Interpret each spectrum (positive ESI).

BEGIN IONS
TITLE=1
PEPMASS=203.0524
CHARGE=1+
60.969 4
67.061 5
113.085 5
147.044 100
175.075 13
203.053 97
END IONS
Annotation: Unassigned. Retention 1.2 min.

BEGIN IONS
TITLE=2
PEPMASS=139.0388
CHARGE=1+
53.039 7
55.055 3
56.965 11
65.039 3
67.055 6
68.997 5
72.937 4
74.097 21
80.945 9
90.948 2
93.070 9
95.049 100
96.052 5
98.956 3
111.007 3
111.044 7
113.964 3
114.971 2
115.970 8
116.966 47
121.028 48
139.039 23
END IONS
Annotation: Ion C7H7O3+, likely [M+H]+ of C7H6O3; structure open. Retention 1.3 min.
Peak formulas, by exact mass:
53.039 = C4H5+ (C3H2O3 lost)
67.055 = C5H7+ (C2O3 lost)
68.997 = C3HO2+ (C4H6O lost)
95.049 = C6H7O+ (CO2 lost)
111.044 = C6H7O2+ (CO lost)
121.028 = C7H5O2+ (H2O lost)
139.039 = precursor
Structure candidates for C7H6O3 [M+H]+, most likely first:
4-Hydroxybenzoic acid, O=C(O)c1ccc(O)cc1 (0.27)
3-oxocyclohexa-1,4-diene-1-carboxylic acid, O=C1C=CCC(C(=O)O)=C1 (0.20)
something else (0.53)

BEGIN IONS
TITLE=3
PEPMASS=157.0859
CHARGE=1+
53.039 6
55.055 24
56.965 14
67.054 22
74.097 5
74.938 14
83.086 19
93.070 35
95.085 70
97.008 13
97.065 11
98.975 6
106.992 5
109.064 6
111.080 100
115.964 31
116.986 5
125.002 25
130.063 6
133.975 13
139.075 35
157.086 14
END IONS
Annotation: Ion formula C8H13O3+; adduct and structure open. Retention 1.4 min.
Peak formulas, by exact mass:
53.039 = C4H5+
55.055 = C4H7+
67.054 = C5H7+ (C3H6O3 lost)
83.086 = C6H11+ (C2H2O3 lost)
93.070 = C7H9+ (CH2O2 + H2O lost)
95.085 = C7H11+ (CH2O3 lost)
97.065 = C6H9O+ (C2H4O2 lost)
109.064 = C7H9O+ (CH4O2 lost)
111.080 = C7H11O+ (CH2O2 lost)
139.075 = C8H11O2+ (H2O lost)
157.086 = precursor

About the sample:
Source given for the study: C57BL/6N
Acquired on: Q Exactive
Time: necropsy
Latitude and longitude as deposited: 42.06 N, 87.67 W
Method: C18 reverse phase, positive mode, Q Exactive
Material: rodent bedding
Extract: methanol-water (1:1)
Data set: ONR Primary - Stool
